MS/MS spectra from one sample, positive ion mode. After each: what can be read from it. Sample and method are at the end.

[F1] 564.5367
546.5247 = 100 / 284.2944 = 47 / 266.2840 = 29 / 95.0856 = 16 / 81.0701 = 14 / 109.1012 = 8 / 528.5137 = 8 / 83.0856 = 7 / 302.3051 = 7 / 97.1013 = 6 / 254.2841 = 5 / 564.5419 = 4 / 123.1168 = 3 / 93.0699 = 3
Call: Ion formula C36H70NO3+; adduct and structure open. Class: Sphingolipids. (p = 1.00). tR 442 s.
Annotated peaks: 81.0701: C6H9+; 83.0856: C6H11+; 95.0856: C7H11+; 97.1013: C7H13+; 109.1012: C8H13+; 254.2841: C17H36N+; 266.2840: C18H36N+; 284.2944: C18H38NO+; 302.3051: C18H40NO2+; 528.5137: C36H66NO+ loss of 2 H2O; 546.5247: C36H68NO2+ loss of H2O

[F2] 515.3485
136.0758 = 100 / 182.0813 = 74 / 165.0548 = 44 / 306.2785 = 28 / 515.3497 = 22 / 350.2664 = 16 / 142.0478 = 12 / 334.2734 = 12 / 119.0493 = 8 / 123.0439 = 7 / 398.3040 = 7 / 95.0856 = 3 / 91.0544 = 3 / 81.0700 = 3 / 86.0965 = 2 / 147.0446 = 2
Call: Likely formula C30H46N2O5 ([M+H]+, ion C30H47N2O5+). (p = 0.94). tR 322 s.
Annotated peaks: 119.0493: C8H7O+; 123.0439: C7H7O2+; 136.0758: C8H10NO+; 165.0548: C9H9O3+; 182.0813: C9H12NO3+; 306.2785: C20H36NO+; 334.2734: C21H36NO2+ loss of C9H11NO3; 398.3040: C26H40NO2+ loss of C4H7NO3; 515.3497: C30H47N2O5+ precursor
Ranked candidates for C30H46N2O5 [M+H]+: 12% CCCCCC=CCC=CCCCCCCCC(=O)NC(C)C(=O)NC(Cc1ccc(O)cc1)C(=O)O (in silico); 3% CCCCCC=CCC=CCCCCCCCC(=O)NC(Cc1ccc(O)cc1)C(=O)NC(C)C(=O)O (in silico); 85% not listed

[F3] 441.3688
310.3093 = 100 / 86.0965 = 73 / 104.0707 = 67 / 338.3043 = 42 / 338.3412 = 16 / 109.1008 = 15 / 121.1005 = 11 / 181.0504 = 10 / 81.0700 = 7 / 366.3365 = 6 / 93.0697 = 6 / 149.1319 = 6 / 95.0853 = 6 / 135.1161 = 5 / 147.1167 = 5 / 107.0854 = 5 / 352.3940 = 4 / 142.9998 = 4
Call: Likely formula C25H48N2O4 ([M+H]+, ion C25H49N2O4+). Class: Carboxylic acids and derivatives. (p = 0.98). tR 344 s.
Annotated peaks: 81.0700: C6H9+; 86.0965: C5H12N+; 93.0697: C7H9+; 95.0853: C7H11+; 104.0707: C4H10NO2+; 107.0854: C8H11+; 109.1008: C8H13+; 121.1005: C9H13+; 135.1161: C10H15+; 147.1167: C11H15+; 149.1319: C11H17+; 181.0504: C9H9O4+; 310.3093: C20H40NO+ loss of C5H9NO3; 338.3043: C21H40NO2+ loss of C4H9NO2; 338.3412: C22H44NO+ loss of C3H5NO3; 366.3365: C23H44NO2+ loss of C2H5NO2

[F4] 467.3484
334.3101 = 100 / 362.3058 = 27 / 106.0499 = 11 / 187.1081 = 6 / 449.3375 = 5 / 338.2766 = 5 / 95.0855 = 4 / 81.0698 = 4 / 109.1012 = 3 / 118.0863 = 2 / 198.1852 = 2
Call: Likely formula C26H46N2O5 ([M+H]+, ion C26H47N2O5+). Class: Carboxylic acids and derivatives. (p = 0.83). tR 324 s.
Annotated peaks: 95.0855: C7H11+; 106.0499: C3H8NO3+; 187.1081: C8H15N2O3+; 334.3101: C22H40NO+ loss of C4H7NO4; 362.3058: C23H40NO2+ loss of C3H7NO3; 449.3375: C26H45N2O4+ loss of H2O
Ranked candidates for C26H46N2O5 [M+H]+: 13% CCCCCC=CCC=CCCCCCCCC(=O)NC(C(=O)NC(CO)C(=O)O)C(C)C (in silico); 6% CCCCCC=CCC=CCCCCCCCC(=O)NC(CO)C(=O)NC(C(=O)O)C(C)C (in silico); 81% not listed

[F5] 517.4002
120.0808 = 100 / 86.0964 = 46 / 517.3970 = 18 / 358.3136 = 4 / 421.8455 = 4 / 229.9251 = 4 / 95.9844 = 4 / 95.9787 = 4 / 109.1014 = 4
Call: Likely formula C31H52N2O4 ([M+H]+, ion C31H53N2O4+). Class: Carboxylic acids and derivatives. (p = 0.99). tR 347 s.
Annotated peaks: 86.0964: C5H12N+; 120.0808: C8H10N+; 517.3970: C31H53N2O4+ precursor

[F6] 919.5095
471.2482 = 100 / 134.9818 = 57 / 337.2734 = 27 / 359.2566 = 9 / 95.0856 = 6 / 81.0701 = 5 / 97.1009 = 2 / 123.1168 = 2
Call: Ion formula C44H82NaO14P2+; adduct and structure open. (p = 0.91). tR 318 s.
Annotated peaks: 81.0701: C6H9+; 95.0856: C7H11+; 134.9818: CH5NaO4P+

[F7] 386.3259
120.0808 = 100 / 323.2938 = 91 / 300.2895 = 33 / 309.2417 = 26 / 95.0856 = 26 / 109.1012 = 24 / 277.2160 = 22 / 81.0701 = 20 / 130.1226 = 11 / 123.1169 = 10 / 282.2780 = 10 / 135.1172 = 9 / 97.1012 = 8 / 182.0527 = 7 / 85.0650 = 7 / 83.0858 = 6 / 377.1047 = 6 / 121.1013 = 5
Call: Ion formula C22H44NO4+; adduct and structure open. (p = 0.98). tR 335 s.
Annotated peaks: 81.0701: C6H9+; 83.0858: C6H11+; 85.0650: C5H9O+; 95.0856: C7H11+; 97.1012: C7H13+; 109.1012: C8H13+; 121.1013: C9H13+; 123.1169: C9H15+; 135.1172: C10H15+; 282.2780: C18H36NO+ loss of C4H8O3; 300.2895: C18H38NO2+ loss of C4H6O2; 309.2417: C19H33O3+ loss of C3H11NO; 323.2938: C21H39O2+ loss of CH5NO2

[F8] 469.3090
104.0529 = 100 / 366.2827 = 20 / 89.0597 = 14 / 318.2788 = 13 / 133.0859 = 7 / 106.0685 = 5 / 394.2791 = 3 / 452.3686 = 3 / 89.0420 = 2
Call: Likely formula C25H44N2O4S ([M+H]+, ion C25H45N2O4S+). (p = 0.99). tR 327 s.
Annotated peaks: 104.0529: C4H10NS+; 106.0685: C4H12NS+; 318.2788: C21H36NO+ loss of C4H9NO3S; 366.2827: C22H40NOS+ loss of C3H5NO3
Ranked candidates for C25H44N2O4S [M+H]+: 16% CCCCCC=CCC=CCCCCCCCC(=O)NC(CCSC)C(=O)NCC(=O)O (in silico); 84% not listed

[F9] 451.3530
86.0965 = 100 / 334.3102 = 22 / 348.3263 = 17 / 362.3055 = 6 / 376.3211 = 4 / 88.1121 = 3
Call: Likely formula C26H46N2O4 ([M+H]+, ion C26H47N2O4+). (p = 0.97). tR 330 s.
Annotated peaks: 86.0965: C5H12N+; 334.3102: C22H40NO+ loss of C4H7NO3; 348.3263: C23H42NO+ loss of C3H5NO3; 362.3055: C23H40NO2+ loss of C3H7NO2

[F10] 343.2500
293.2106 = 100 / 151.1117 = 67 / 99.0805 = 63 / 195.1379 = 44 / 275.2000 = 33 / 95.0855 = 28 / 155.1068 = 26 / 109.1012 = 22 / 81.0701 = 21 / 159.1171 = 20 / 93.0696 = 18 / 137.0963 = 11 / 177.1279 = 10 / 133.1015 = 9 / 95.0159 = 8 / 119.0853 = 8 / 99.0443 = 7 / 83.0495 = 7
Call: Likely formula C19H34O5 ([M+H]+, ion C19H35O5+). Class: Fatty Acyls. (p = 0.96). tR 282 s.
Annotated peaks: 81.0701: C6H9+; 83.0495: C5H7O+; 93.0696: C7H9+; 95.0855: C7H11+; 99.0443: C5H7O2+; 99.0805: C6H11O+; 109.1012: C8H13+; 119.0853: C9H11+; 133.1015: C10H13+; 137.0963: C9H13O+; 151.1117: C10H15O+ loss of C9H20O4; 155.1068: C9H15O2+ loss of C10H20O3; 159.1171: C12H15+ loss of C7H20O5; 177.1279: C12H17O+ loss of C7H18O4; 195.1379: C12H19O2+ loss of C7H16O3; 275.2000: C18H27O2+ loss of CH8O3; 293.2106: C18H29O3+ loss of CH6O2

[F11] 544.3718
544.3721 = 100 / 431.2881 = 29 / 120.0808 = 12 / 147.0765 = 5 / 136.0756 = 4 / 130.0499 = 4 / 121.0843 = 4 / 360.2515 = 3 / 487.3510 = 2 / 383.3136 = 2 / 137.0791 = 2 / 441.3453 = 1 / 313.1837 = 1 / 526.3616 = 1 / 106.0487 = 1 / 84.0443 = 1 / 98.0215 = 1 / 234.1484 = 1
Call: Likely formula C29H51N3O5 ([M+Na]+, ion C29H51N3NaO5+). (p = 0.96). tR 327 s.
Annotated peaks: 120.0808: C8H10N+; 130.0499: C5H8NO3+; 136.0756: C8H10NO+; 147.0765: C5H11N2O3+; 526.3616: C29H49N3NaO4+ loss of H2O; 544.3721: C29H51N3NaO5+ precursor

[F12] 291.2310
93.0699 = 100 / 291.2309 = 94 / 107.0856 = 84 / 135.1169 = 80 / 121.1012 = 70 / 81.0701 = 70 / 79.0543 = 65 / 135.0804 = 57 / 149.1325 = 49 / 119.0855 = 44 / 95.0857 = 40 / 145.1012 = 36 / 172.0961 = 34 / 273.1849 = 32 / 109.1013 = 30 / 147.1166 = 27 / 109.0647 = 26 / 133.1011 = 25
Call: Ion formula C19H31O2+; adduct and structure open. Class: Fatty Acyls. (p = 1.00). tR 325 s.
Annotated peaks: 79.0543: C6H7+; 81.0701: C6H9+; 93.0699: C7H9+ loss of C12H22O2; 95.0857: C7H11+ loss of C12H20O2; 107.0856: C8H11+ loss of C11H20O2; 109.0647: C7H9O+ loss of C12H22O; 109.1013: C8H13+ loss of C11H18O2; 119.0855: C9H11+ loss of C10H20O2; 121.1012: C9H13+ loss of C10H18O2; 133.1011: C10H13+ loss of C9H18O2; 135.0804: C9H11O+ loss of C10H20O; 135.1169: C10H15+ loss of C9H16O2; 145.1012: C11H13+ loss of C8H18O2; 147.1166: C11H15+ loss of C8H16O2; 149.1325: C11H17+ loss of C8H14O2; 291.2309: C19H31O2+ precursor

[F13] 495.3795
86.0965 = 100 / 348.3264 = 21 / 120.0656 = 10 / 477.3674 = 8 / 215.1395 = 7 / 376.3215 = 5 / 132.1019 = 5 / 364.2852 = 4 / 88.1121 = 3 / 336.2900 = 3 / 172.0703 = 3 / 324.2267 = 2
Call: Likely formula C28H50N2O5 ([M+H]+, ion C28H51N2O5+). (p = 0.99). tR 330 s.
Annotated peaks: 86.0965: C5H12N+; 120.0656: C4H10NO3+; 132.1019: C6H14NO2+; 215.1395: C10H19N2O3+; 348.3264: C23H42NO+ loss of C5H9NO4; 376.3215: C24H42NO2+ loss of C4H9NO3; 477.3674: C28H49N2O4+ loss of H2O
Ranked candidates for C28H50N2O5 [M+H]+: 14% CCCCCC=CCC=CCCCCCCCC(=O)NC(C(=O)NC(C(=O)O)C(C)O)C(C)CC (in silico); 7% CCCCCC=CCC=CCCCCCCCC(=O)NC(CC(C)C)C(=O)NC(C(=O)O)C(C)O (in silico); 79% not listed

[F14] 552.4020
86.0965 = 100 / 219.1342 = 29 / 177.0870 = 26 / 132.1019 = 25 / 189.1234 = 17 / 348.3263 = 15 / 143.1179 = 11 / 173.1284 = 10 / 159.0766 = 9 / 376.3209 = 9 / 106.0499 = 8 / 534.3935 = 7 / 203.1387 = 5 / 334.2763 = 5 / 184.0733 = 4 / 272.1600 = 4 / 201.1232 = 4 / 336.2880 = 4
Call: Likely formula C30H53N3O6 ([M+H]+, ion C30H54N3O6+). (p = 0.96). tR 324 s.
Annotated peaks: 86.0965: C5H12N+; 106.0499: C3H8NO3+; 132.1019: C6H14NO2+; 143.1179: C7H15N2O+; 159.0766: C6H11N2O3+; 173.1284: C8H17N2O2+; 177.0870: C6H13N2O4+; 189.1234: C8H17N2O3+; 203.1387: C9H19N2O3+; 219.1342: C9H19N2O4+; 348.3263: C23H42NO+; 376.3209: C24H42NO2+ loss of C6H12N2O4; 534.3935: C30H52N3O5+ loss of H2O

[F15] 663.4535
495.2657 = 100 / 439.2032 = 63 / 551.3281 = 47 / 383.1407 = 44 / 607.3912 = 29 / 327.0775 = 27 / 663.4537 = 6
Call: Ion formula C42H64O4P+; adduct and structure open. (p = 1.00). tR 459 s.
Annotated peaks: 327.0775: C18H16O4P+; 383.1407: C22H24O4P+; 439.2032: C26H32O4P+; 495.2657: C30H40O4P+ loss of C12H24; 551.3281: C34H48O4P+ loss of C8H16; 607.3912: C38H56O4P+ loss of C4H8; 663.4537: C42H64O4P+ precursor

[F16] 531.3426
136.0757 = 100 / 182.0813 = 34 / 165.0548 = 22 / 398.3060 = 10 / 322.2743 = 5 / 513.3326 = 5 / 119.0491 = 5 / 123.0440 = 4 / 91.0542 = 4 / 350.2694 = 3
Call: Likely formula C30H46N2O6 ([M+H]+, ion C30H47N2O6+). Class: Carboxylic acids and derivatives. (p = 1.00). tR 316 s.
Annotated peaks: 119.0491: C8H7O+; 123.0440: C7H7O2+; 136.0757: C8H10NO+; 165.0548: C9H9O3+; 182.0813: C9H12NO3+; 322.2743: C20H36NO2+; 398.3060: C26H40NO2+ loss of C4H7NO4; 513.3326: C30H45N2O5+ loss of H2O
Ranked candidates for C30H46N2O6 [M+H]+: 13% CCCCCC=CCC=CCCCCCCCC(=O)NC(CO)C(=O)NC(Cc1ccc(O)cc1)C(=O)O (in silico); 10% CCCCCC=CCC=CCCCCCCCC(=O)NC(Cc1ccc(O)cc1)C(=O)NC(CO)C(=O)O (in silico); 77% not listed

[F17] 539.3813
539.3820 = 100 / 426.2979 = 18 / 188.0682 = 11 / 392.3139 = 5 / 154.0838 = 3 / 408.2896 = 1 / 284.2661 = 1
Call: Likely formula C31H52N2O4 ([M+Na]+, ion C31H52N2NaO4+). (p = 0.99). tR 346 s.
Annotated peaks: 154.0838: C6H13NNaO2+; 188.0682: C9H11NNaO2+; 408.2896: C25H39NNaO2+ loss of C6H13NO2; 539.3820: C31H52N2NaO4+ precursor
Ranked candidates for C31H52N2O4 [M+Na]+: 5% CCCCCCCCCCCCCCCC(=O)NC(C(=O)NC(Cc1ccccc1)C(=O)O)C(C)CC (in silico); 3% CCCCCCCCCCCCCCCC(=O)NC(CC(C)C)C(=O)NC(Cc1ccccc1)C(=O)O (in silico); 3% CCCCCCCCCCCCCCCC(=O)NC(Cc1ccccc1)C(=O)NC(CC(C)C)C(=O)O (in silico); 89% not listed

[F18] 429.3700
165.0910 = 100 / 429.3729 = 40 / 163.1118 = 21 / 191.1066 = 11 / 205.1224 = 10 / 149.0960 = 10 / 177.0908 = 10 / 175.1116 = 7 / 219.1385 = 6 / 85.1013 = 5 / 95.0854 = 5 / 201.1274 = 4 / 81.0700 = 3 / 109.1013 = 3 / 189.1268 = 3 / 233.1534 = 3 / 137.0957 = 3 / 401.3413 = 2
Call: Ion formula C29H49O2+; adduct and structure open. (p = 0.99). tR 422 s.
Annotated peaks: 85.1013: C6H13+; 95.0854: C7H11+; 149.0960: C10H13O+; 163.1118: C11H15O+; 165.0910: C10H13O2+; 175.1116: C12H15O+; 177.0908: C11H13O2+; 191.1066: C12H15O2+; 205.1224: C13H17O2+; 219.1385: C14H19O2+; 429.3729: C29H49O2+ precursor
Ranked candidates: 12% Cc1c(C)c2c(c(C)c1O)C=CC(C)(CCCC(C)CCCC(C)CCCC(C)C)O2 as [M+H]+; 9% Tocopherylquinone, CC1=C(C)C(=O)C(CCC(C)(O)CCCC(C)CCCC(C)CCCC(C)C)=C(C)C1=O as [M+H-H2O]+; 4% Cc1c(C)c2c(c(C)c1O)CCC(C)(CCCC(C)CCCC(C)CCCC(C)(C)O)O2 as [M+H-H2O]+; 3% 13-hydroxy-alpha-tocopherol, Cc1c(C)c2c(c(C)c1O)CCC(C)(CCCC(C)CCCC(C)CCCC(C)CO)O2 as [M+H-H2O]+; 72% not listed

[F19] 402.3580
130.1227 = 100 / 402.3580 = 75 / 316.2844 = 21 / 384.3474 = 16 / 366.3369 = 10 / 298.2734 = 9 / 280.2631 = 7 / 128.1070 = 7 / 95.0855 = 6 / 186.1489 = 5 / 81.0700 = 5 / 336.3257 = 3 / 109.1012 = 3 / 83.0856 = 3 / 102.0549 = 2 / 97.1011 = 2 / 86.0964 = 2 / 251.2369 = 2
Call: Likely formula C23H47NO4 ([M+H]+, ion C23H48NO4+). (p = 0.87). tR 299 s.
Annotated peaks: 81.0700: C6H9+; 95.0855: C7H11+; 128.1070: C7H14NO+; 130.1227: C7H16NO+; 186.1489: C10H20NO2+; 298.2734: C18H36NO2+ loss of C5H12O2; 316.2844: C18H38NO3+ loss of C5H10O; 366.3369: C23H44NO2+ loss of 2 H2O; 384.3474: C23H46NO3+ loss of H2O; 402.3580: C23H48NO4+ precursor

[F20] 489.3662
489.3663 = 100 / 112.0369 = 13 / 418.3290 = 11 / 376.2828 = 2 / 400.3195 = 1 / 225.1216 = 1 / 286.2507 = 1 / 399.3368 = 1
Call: Likely formula C27H50N2O4 ([M+Na]+, ion C27H50N2NaO4+). (p = 0.99). tR 341 s.
Annotated peaks: 112.0369: C3H7NNaO2+; 225.1216: C9H18N2NaO3+; 286.2507: C18H33NNa+; 489.3663: C27H50N2NaO4+ precursor
Ranked candidates for C27H50N2O4 [M+Na]+: 8% CCCCCCCCC=CCCCCCCCC(=O)NC(C(=O)NC(C)C(=O)O)C(C)CC (in silico); 92% not listed

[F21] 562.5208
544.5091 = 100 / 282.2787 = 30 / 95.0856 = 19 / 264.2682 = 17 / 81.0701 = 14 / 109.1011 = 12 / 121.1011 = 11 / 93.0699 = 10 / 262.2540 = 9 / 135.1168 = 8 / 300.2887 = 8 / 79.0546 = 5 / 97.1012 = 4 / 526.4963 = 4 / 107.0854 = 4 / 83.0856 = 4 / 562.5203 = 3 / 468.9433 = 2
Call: Tentative composition C36H68NO3+. Another ion of the same compound would help confirm this. (p = 0.53). tR 408 s.
Annotated peaks: 79.0546: C6H7+; 81.0701: C6H9+; 83.0856: C6H11+; 93.0699: C7H9+; 95.0856: C7H11+; 97.1012: C7H13+; 107.0854: C8H11+; 109.1011: C8H13+; 121.1011: C9H13+; 135.1168: C10H15+; 262.2540: C18H32N+; 264.2682: C18H34N+; 282.2787: C18H36NO+; 300.2887: C18H38NO2+; 526.4963: C36H64NO+ loss of 2 H2O; 544.5091: C36H66NO2+ loss of H2O; 562.5203: C36H68NO3+ precursor

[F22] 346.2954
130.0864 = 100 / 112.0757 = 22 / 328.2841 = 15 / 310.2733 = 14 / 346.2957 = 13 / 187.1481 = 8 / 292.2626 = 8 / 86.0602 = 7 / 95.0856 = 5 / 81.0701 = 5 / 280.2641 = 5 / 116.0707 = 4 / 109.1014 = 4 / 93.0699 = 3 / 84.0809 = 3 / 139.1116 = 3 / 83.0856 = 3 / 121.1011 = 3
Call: Likely formula C19H39NO4 ([M+H]+, ion C19H40NO4+). (p = 0.92). tR 275 s.
Annotated peaks: 81.0701: C6H9+; 86.0602: C4H8NO+; 95.0856: C7H11+; 112.0757: C6H10NO+; 116.0707: C5H10NO2+; 130.0864: C6H12NO2+; 187.1481: C14H19+ loss of C5H21NO4; 280.2641: C18H34NO+ loss of CH6O3; 292.2626: C19H34NO+ loss of 3 H2O; 310.2733: C19H36NO2+ loss of 2 H2O; 328.2841: C19H38NO3+ loss of H2O; 346.2957: C19H40NO4+ precursor

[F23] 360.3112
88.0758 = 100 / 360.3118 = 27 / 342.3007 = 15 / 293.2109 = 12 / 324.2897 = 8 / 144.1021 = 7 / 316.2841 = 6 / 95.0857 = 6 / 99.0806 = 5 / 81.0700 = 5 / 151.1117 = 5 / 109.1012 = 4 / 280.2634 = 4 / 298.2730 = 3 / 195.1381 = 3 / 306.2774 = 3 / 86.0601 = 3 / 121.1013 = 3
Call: Tentative composition C20H42NO4+. (p = 0.71). tR 280 s.
Annotated peaks: 81.0700: C6H9+; 88.0758: C4H10NO+; 95.0857: C7H11+; 99.0806: C6H11O+; 109.1012: C8H13+; 144.1021: C7H14NO2+; 151.1117: C10H15O+; 316.2841: C18H38NO3+ loss of C2H4O; 324.2897: C20H38NO2+ loss of 2 H2O; 342.3007: C20H40NO3+ loss of H2O; 360.3118: C20H42NO4+ precursor

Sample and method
Species: Zea mays, Bacillus subtilis
Instrument: Q-Exactive
Preparation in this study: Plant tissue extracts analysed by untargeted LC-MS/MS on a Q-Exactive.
Material: seed
Time: time point T2
Title: Corn Time Laps II
